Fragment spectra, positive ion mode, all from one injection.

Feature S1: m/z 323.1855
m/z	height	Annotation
235.133	100.0	C14H19O3+ (loss of C4H8O2)
323.185	78.0	C18H27O5+ (precursor)
151.076	18.9	C9H11O2+
305.175	15.8	C18H25O4+ (loss of H2O)
207.138	8.3	C13H19O2+
217.122	7.7	C14H17O2+
305.138	7.5
287.164	7.2	C18H23O3+ (loss of 2 H2O)
175.112	7.1	C12H15O+
189.128	6.8	C13H17O+
161.096	5.6	C11H13O+
179.071	5.3	C10H11O3+
97.028	5.2	C5H5O2+
260.000	4.8
259.169	4.4	C17H23O2+ (loss of CH2O2 + H2O)
231.138	4.1	C15H19O2+ (loss of C3H8O3)
245.117	3.9
277.144	3.8
247.133	3.7
109.065	3.7
259.134	3.6
213.127	3.5
306.006	3.4
155.107	3.4
159.117	3.4
203.107	3.3
123.080	3.2
163.075	3.2
119.086	3.2
145.101	3.1
107.086	3.1
219.139	3.1
173.133	3.0
249.111	3.0
171.117	3.0
245.154	2.9
-> Composition C18H27O5+; not identified further. RT 6.6 min.

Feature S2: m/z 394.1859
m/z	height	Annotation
377.160	100.0	C20H25O7+ (loss of NH3)
359.149	80.9	C20H23O6+ (loss of H2O + NH3)
331.154	55.4	C19H23O5+ (loss of CH5NO2)
313.143	38.3	C19H21O4+ (loss of CH7NO3)
359.187	36.7
341.138	28.3	C20H21O5+ (loss of 2 H2O + NH3)
394.183	27.2	C20H28NO7+ (precursor)
377.198	22.8
341.176	19.6
313.180	19.5
285.149	18.9	C18H21O3+
317.138	15.5	C18H21O5+ (loss of C2H7NO2)
315.159	15.5	C19H23O4+ (loss of CH5NO3)
267.138	13.9	C18H19O2+
295.133	13.5	C19H19O3+ (loss of CH9NO4)
331.191	13.2
299.128	13.1	C18H19O4+ (loss of C2H9NO3)
271.133	11.6	C17H19O3+
376.176	11.5	C20H26NO6+ (loss of H2O)
243.138	11.2	C16H19O2+
173.096	11.1	C12H13O+
269.154	11.1	C18H21O2+
229.123	9.9	C15H17O2+
187.112	8.9	C13H15O+
197.133	8.7	C15H17+
183.117	8.7	C14H15+
345.136	8.7
295.169	8.6
225.128	8.5	C16H17O+
239.143	8.5	C17H19O+
119.085	8.4	C9H11+
123.080	8.4	C8H11O+
257.118	8.4	C16H17O3+
203.107	8.4	C13H15O2+
171.117	8.3	C13H15+
157.101	8.3	C12H13+
-> Composition C20H28NO7+; not identified further. RT 6.3 min.

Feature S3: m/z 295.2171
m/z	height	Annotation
295.217	100.0	C20H27N2+ (precursor)
148.112	19.3	C10H14N+
117.070	10.3	C9H9+
91.054	9.6	C7H7+
202.146	5.7	C13H18N2+•
203.155	3.6	C13H19N2+ (loss of C7H8)
111.092	2.1	C6H11N2+
134.096	2.1	C9H12N+
277.145	1.7
231.138	1.2
162.128	1.0	C11H16N+
249.150	0.9
278.144	0.9
217.123	0.8
259.133	0.8
189.127	0.8
203.106	0.7
204.162	0.7
107.086	0.7
260.158	0.7
189.091	0.6
221.116	0.6
264.176	0.6
175.076	0.6
249.111	0.5
175.112	0.5
95.086	0.5
119.086	0.5
121.101	0.5
135.080	0.5
235.132	0.5
161.096	0.5
171.117	0.5
-> Composition C20H27N2+; not identified further. RT 6.3 min.

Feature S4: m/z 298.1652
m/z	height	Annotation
281.139	100.0	C15H21O5+ (loss of NH3)
263.128	52.9	C15H19O4+ (loss of H2O + NH3)
217.123	31.0	C14H17O2+ (loss of CH7NO3)
235.133	17.6	C14H19O3+ (loss of CH5NO2)
151.076	12.8	C9H11O2+
135.081	5.9	C9H11O+
189.128	4.9	C13H17O+
121.065	3.6
193.123	3.1
179.070	2.9
199.112	2.3
175.112	2.1
191.143	2.1
-> C15H24NO5+; most likely C15H20O5 as [M+NH4]+. No structure assigned. RT 6.2 min.

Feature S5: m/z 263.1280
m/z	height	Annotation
263.128	100.0	C15H19O4+ (precursor)
109.029	99.9	C6H5O2+
217.122	20.3	C14H17O2+ (loss of CH2O2)
245.117	20.0	C15H17O3+ (loss of H2O)
203.107	14.6	C13H15O2+ (loss of C2H4O2)
161.096	11.3	C11H13O+
245.154	10.9
175.112	10.3	C12H15O+ (loss of C3H4O3)
189.091	8.9	C12H13O2+ (loss of C3H6O2)
171.117	7.9	C13H15+ (loss of C2H4O4)
179.070	7.0	C10H11O3+ (loss of C5H8O)
189.127	6.9	C13H17O+ (loss of C2H2O3)
145.101	6.9	C11H13+
83.049	6.8	C5H7O+
199.112	6.6	C14H15O+ (loss of CH2O2 + H2O)
157.101	6.5	C12H13+
203.070	6.5	C12H11O3+ (loss of C3H8O)
119.085	6.1	C9H11+
185.096	5.8	C13H13O+ (loss of C2H6O3)
227.107	5.7	C15H15O2+ (loss of 2 H2O)
133.101	5.3	C10H13+
175.075	5.3	C11H11O2+ (loss of C4H8O2)
185.133	5.2	C14H17+ (loss of CH2O4)
143.086	5.0	C11H11+
105.070	5.0	C8H9+
245.081	5.0
205.122	4.8	C13H17O2+ (loss of C2H2O2)
203.143	4.8
159.081	4.8	C11H11O+
147.081	4.7	C10H11O+
151.075	4.7	C9H11O2+
131.086	4.6	C10H11+
173.133	4.6	C13H17+ (loss of C2H2O4)
135.081	4.4	C9H11O+
159.117	4.4	C12H15+
221.117	4.3	C13H17O3+ (loss of C2H2O)
-> Composition C15H19O4+; not identified further. RT 6.6 min.

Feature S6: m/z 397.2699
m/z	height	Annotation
397.270	100.0	C21H37N2O5+ (precursor)
279.243	70.9	C17H31N2O+
297.254	40.4	C17H33N2O2+
379.259	14.0	C21H35N2O4+ (loss of H2O)
182.154	6.0	C11H20NO+
244.206	4.8	C17H26N+
98.096	4.4	C6H12N+
262.217	3.6	C17H28NO+
152.143	2.6
362.167	2.5
261.233	2.5
380.181	2.1
361.248	1.8
168.138	1.5
-> C21H37N2O5+; most likely C21H36N2O5 as [M+H]+. No structure assigned. RT 5.7 min.

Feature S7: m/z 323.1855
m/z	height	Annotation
235.133	100.0	C14H19O3+ (loss of C4H8O2)
323.185	62.9	C18H27O5+ (precursor)
151.076	16.2	C9H11O2+
305.175	13.0	C18H25O4+ (loss of H2O)
305.138	8.9
207.138	8.5	C13H19O2+
189.128	8.2	C13H17O+
217.123	7.5	C14H17O2+
175.112	6.7	C12H15O+
287.164	6.3	C18H23O3+ (loss of 2 H2O)
97.028	5.6	C5H5O2+
179.071	5.1	C10H11O3+
259.133	5.0	C16H19O3+ (loss of C2H8O2)
161.096	4.6	C11H13O+
213.128	4.4	C15H17O+
231.138	4.0
277.144	3.8
109.065	3.5
259.169	3.3
269.154	3.3
133.101	3.2
287.128	3.1
203.107	3.1
171.117	2.9
123.081	2.9
291.159	2.8
119.086	2.7
245.154	2.7
191.143	2.6
245.117	2.5
249.112	2.5
135.081	2.4
159.117	2.3
157.101	2.2
241.123	2.2
147.080	2.2
-> Composition C18H27O5+; not identified further. RT 6.1 min.

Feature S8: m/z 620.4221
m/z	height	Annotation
89.060	100.0	C4H9O2+
133.086	59.9	C6H13O3+
103.075	49.0	C5H11O2+
117.055	31.2	C5H9O3+
147.102	28.9	C7H15O3+
87.044	16.6	C4H7O2+
177.112	10.0	C8H17O4+
101.060	8.9	C5H9O2+
191.128	6.7	C9H19O4+
103.039	6.1	C4H7O3+
131.070	6.1	C6H11O3+
161.081	3.9
117.091	2.9
129.091	2.7
235.155	2.4
145.087	2.1
-> C28H62NO13+; most likely C28H58O13 as [M+NH4]+. No structure assigned. Class: Organooxygen compounds. RT 5.7 min.

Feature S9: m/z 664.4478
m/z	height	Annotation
89.060	100.0	C4H9O2+
133.086	60.9	C6H13O3+
103.075	47.3	C5H11O2+
147.102	27.1	C7H15O3+
117.055	24.8	C5H9O3+
87.044	17.2	C4H7O2+
177.112	11.7	C8H17O4+
101.060	8.5	C5H9O2+
191.128	6.2	C9H19O4+
103.039	6.1	C4H7O3+
131.070	5.6	C6H11O3+
161.081	3.1
129.091	2.9
117.091	2.6
-> C30H66NO14+; most likely C30H62O14 as [M+NH4]+. No structure assigned. RT 5.8 min.

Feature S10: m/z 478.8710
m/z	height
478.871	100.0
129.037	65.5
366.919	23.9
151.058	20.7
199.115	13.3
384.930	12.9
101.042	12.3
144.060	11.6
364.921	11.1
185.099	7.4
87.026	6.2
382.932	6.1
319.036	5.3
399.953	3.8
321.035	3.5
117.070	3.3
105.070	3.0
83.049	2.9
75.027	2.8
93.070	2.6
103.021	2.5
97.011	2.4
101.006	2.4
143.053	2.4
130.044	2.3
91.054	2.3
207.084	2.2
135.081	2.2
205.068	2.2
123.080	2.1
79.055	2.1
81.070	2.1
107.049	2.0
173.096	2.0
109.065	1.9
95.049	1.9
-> No confident match or formula. RT 6.4 min.

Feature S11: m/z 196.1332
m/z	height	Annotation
178.123	100.0	C11H16NO+ (loss of H2O)
196.133	88.4	C11H18NO2+ (precursor)
150.091	10.5	C9H12NO+ (loss of C2H6O)
150.128	3.2
105.070	2.4
107.086	2.4
122.096	2.1
-> Composition C11H18NO2+; not identified further. RT 5.9 min.

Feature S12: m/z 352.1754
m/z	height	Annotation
335.149	100.0	C18H23O6+ (loss of NH3)
317.139	65.9	C18H21O5+ (loss of H2O + NH3)
289.144	47.0	C17H21O4+ (loss of CH5NO2)
271.133	34.3	C17H19O3+ (loss of CH7NO3)
317.175	29.2
335.186	28.1
352.177	27.9	C18H26NO6+ (precursor)
243.138	19.9	C16H19O2+
299.128	17.0	C18H19O4+ (loss of 2 H2O + NH3)
299.164	14.0
229.122	13.3	C15H17O2+
271.169	11.9
275.128	11.3	C16H19O4+ (loss of C2H7NO2)
227.143	10.3	C16H19O+
245.154	10.1	C16H21O2+
257.117	9.1	C16H17O3+ (loss of C2H9NO3)
173.096	8.4	C12H13O+
289.179	8.2
273.149	7.8	C17H21O3+ (loss of CH5NO3)
253.123	7.7	C17H17O2+ (loss of CH9NO4)
215.108	7.6	C14H15O2+
225.128	7.2	C16H17O+
334.168	7.2
197.133	7.2	C15H17+
261.149	7.1	C16H21O3+ (loss of C2H5NO3)
157.101	7.1	C12H13+
335.112	7.0
171.117	6.9	C13H15+
109.065	6.2	C7H9O+
187.111	6.2	C13H15O+
185.132	6.0	C14H17+
211.112	5.8	C15H15O+
159.117	5.7	C12H15+
203.106	5.7	C13H15O2+
257.154	5.6	C17H21O2+ (loss of CH5NO4)
145.101	5.6	C11H13+
-> Composition C18H26NO6+; not identified further. RT 6.0 min.

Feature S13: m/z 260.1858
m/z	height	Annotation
161.133	100.0	C12H17+ (loss of CH9NO4)
179.143	80.6	C12H19O+ (loss of CH7NO3)
215.164	79.2	C12H23O3+ (loss of CH3NO)
197.154	78.4	C12H21O2+ (loss of CH5NO2)
214.180	77.8	C12H24NO2+ (loss of CH2O2)
95.086	77.4	C7H11+
81.070	31.2	C6H9+
133.101	25.8	C10H13+
109.101	20.6	C8H13+
225.112	17.0
85.065	16.7	C5H9O+
119.086	16.6	C9H11+
97.065	16.3	C6H9O+
165.091	16.1	C10H13O2+ (loss of C3H13NO2)
105.070	13.7	C8H9+
260.186	12.7	C13H26NO4+ (precursor)
135.117	12.3	C10H15+
121.101	11.5	C9H13+
183.102	11.1	C10H15O3+ (loss of C3H11NO)
137.132	10.9	C10H17+
243.123	10.7
168.139	10.7	C10H18NO+ (loss of C3H8O3)
242.175	9.1	C13H24NO3+ (loss of H2O)
83.086	9.0	C6H11+
99.081	8.9	C6H11O+
193.086	7.9
97.101	7.7	C7H13+
151.112	7.7	C10H15O+
211.097	7.3
123.080	7.1	C8H11O+
225.148	7.0	C13H21O3+ (loss of H2O + NH3)
107.086	6.9	C8H11+
137.097	6.0	C9H13O+
215.127	6.0	C11H19O4+ (loss of C2H7N)
155.107	5.7	C9H15O2+
147.080	5.5	C10H11O+
-> Composition C13H26NO4+; not identified further. RT 5.8 min.

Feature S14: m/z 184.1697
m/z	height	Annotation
149.133	100.0	C11H17+ (loss of H2O + NH3)
184.169	99.2	C11H22NO+ (precursor)
167.143	64.0	C11H19O+ (loss of NH3)
83.086	56.7	C6H11+
93.070	30.8	C7H9+ (loss of C4H13NO)
100.076	28.2	C5H10NO+ (loss of C6H12)
107.086	25.2	C8H11+ (loss of C3H11NO)
97.065	22.6	C6H9O+ (loss of C5H13N)
111.081	22.3	C7H11O+ (loss of C4H11N)
95.086	21.5	C7H11+ (loss of C4H11NO)
114.091	20.2	C6H12NO+ (loss of C5H10)
81.070	18.0	C6H9+
121.101	17.7	C9H13+ (loss of C2H9NO)
109.101	16.1	C8H13+ (loss of C3H9NO)
125.133	12.5	C9H17+ (loss of C2H5NO)
86.060	11.2	C4H8NO+ (loss of C7H14)
128.107	10.7	C7H14NO+ (loss of C4H8)
113.108	9.9
97.101	7.9	C7H13+ (loss of C4H9NO)
125.097	7.7	C8H13O+ (loss of C3H9N)
142.159	6.6	C9H20N+ (loss of C2H2O)
113.963	6.0
98.097	5.7	C6H12N+ (loss of C5H10O)
141.138	5.4
123.117	5.2	C9H15+ (loss of C2H7NO)
124.084	5.0
84.960	4.9
139.112	3.7
139.122	3.6
83.049	3.5
115.039	3.4
124.075	3.3
112.033	3.2
-> Composition C11H22NO+; not identified further. RT 6.5 min.

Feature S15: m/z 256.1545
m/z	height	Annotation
239.128	100.0	C13H19O4+ (loss of NH3)
221.117	48.3	C13H17O3+ (loss of H2O + NH3)
139.075	47.6	C8H11O2+
125.096	39.7	C8H13O+
137.096	38.4	C9H13O+
179.107	26.5	C11H15O2+ (loss of C2H7NO2)
85.029	23.1	C4H5O2+
197.117	17.7	C11H17O3+ (loss of C2H5NO)
95.086	17.3	C7H11+
163.075	15.7	C10H11O2+ (loss of C3H11NO2)
161.096	15.2	C11H13O+ (loss of C2H9NO3)
107.086	14.9	C8H11+
97.065	13.4	C6H9O+
203.107	12.8	C13H15O2+ (loss of 2 H2O + NH3)
153.091	11.0	C9H13O2+
155.107	10.9	C9H15O2+
121.065	10.1	C8H9O+
181.086	9.4	C10H13O3+ (loss of C3H9NO)
193.123	7.6	C12H17O2+ (loss of CH5NO2)
151.112	5.7	C10H15O+
109.065	5.6	C7H9O+
113.096	5.2	C7H13O+
133.101	5.0	C10H13+
175.112	4.8	C12H15O+ (loss of CH7NO3)
93.070	4.5	C7H9+
111.044	4.4	C6H7O2+
109.101	4.2	C8H13+
83.049	3.9
111.080	3.7
207.138	3.6
135.080	3.6
189.128	2.9
119.086	2.9
211.133	2.6
161.133	2.5
-> C13H22NO4+; most likely C13H18O4 as [M+NH4]+. No structure assigned. RT 6.0 min.

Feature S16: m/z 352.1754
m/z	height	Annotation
335.149	100.0	C18H23O6+ (loss of NH3)
335.186	79.0
317.175	74.3
317.139	69.0	C18H21O5+ (loss of H2O + NH3)
289.144	44.3	C17H21O4+ (loss of CH5NO2)
271.133	37.6	C17H19O3+ (loss of CH7NO3)
299.164	25.9
243.138	25.3	C16H19O2+
352.176	23.1	C18H26NO6+ (precursor)
271.169	20.2
299.128	20.2	C18H19O4+ (loss of 2 H2O + NH3)
229.122	14.8	C15H17O2+
289.180	11.8
245.154	11.7	C16H21O2+
275.128	11.2	C16H19O4+ (loss of C2H7NO2)
227.143	10.2	C16H19O+
273.148	9.4	C17H21O3+ (loss of CH5NO3)
185.132	9.3	C14H17+
253.123	8.7	C17H17O2+ (loss of CH9NO4)
215.107	8.5	C14H15O2+
257.153	8.4	C17H21O2+ (loss of CH5NO4)
261.149	8.3	C16H21O3+ (loss of C2H5NO3)
257.117	8.3	C16H17O3+ (loss of C2H9NO3)
217.123	7.8	C14H17O2+
171.117	7.8	C13H15+
225.128	7.8	C16H17O+
159.117	7.6	C12H15+
157.101	7.4	C12H13+
253.159	7.3
145.101	7.2	C11H13+
197.132	7.0	C15H17+
229.158	6.9	C16H21O+
334.169	6.7
173.133	6.5	C13H17+
211.113	6.5	C15H15O+
255.138	6.1	C17H19O2+ (loss of CH7NO4)
-> C18H26NO6+; most likely C18H22O6 as [M+NH4]+. No structure assigned. RT 6.4 min.

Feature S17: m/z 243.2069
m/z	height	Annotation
226.180	100.0	C13H24NO2+ (loss of NH3)
180.175	21.2	C12H22N+ (loss of CH5NO2)
208.170	10.7	C13H22NO+ (loss of H2O + NH3)
243.208	9.8	C13H27N2O2+ (precursor)
163.148	8.9	C12H19+ (loss of CH8N2O2)
123.117	6.9	C9H15+
77.006	6.4
95.086	5.9	C7H11+
81.070	5.7	C6H9+
107.086	5.3	C8H11+
197.117	5.1
121.101	4.9	C9H13+
198.185	4.0	C12H24NO+ (loss of CH3NO)
83.086	3.5
198.092	3.4
165.091	3.4
151.076	3.3
93.070	3.0
109.101	2.9
173.133	2.8
183.102	2.7
181.159	2.7
97.101	2.7
137.096	2.6
97.065	2.6
121.032	2.5
127.075	2.4
123.081	2.4
119.086	2.4
193.087	2.1
-> C13H27N2O2+; most likely C13H26N2O2 as [M+H]+. No structure assigned. RT 6.0 min.
Possible structures for C13H26N2O2 [M+H]+ (probability): 39% tridecanediamide, NC(=O)CCCCCCCCCCCC(N)=O; 61% something else

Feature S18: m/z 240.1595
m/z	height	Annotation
223.133	100.0	C13H19O3+ (loss of NH3)
205.122	38.8	C13H17O2+ (loss of H2O + NH3)
240.159	34.1	C13H22NO3+ (precursor)
139.075	18.6	C8H11O2+
149.060	14.9
177.128	14.2	C12H17O+ (loss of CH5NO2)
111.080	13.4	C7H11O+
123.080	9.8	C8H11O+
83.049	9.6	C5H7O+
121.065	7.5	C8H9O+
93.070	7.3	C7H9+
167.070	7.1	C9H11O3+ (loss of C4H11N)
95.086	6.5	C7H11+
208.133	6.4	C12H18NO2+ (loss of CH4O)
113.060	5.6	C6H9O2+
163.112	4.5	C11H15O+ (loss of C2H7NO2)
125.096	3.8
159.117	3.7
163.075	3.3
97.065	3.2
165.091	2.7
222.149	2.5
125.060	2.4
109.065	2.3
177.092	2.1
194.154	2.0
135.117	2.0
-> Composition C13H22NO3+; not identified further. RT 6.3 min.

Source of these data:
Source given for the study: Ocean Environmental Samples
Mass spectrometer: Q Exactive
Method: Q Exactive LC-MS
Title: 220420 PlumesBlooms EnvMetabOrbi
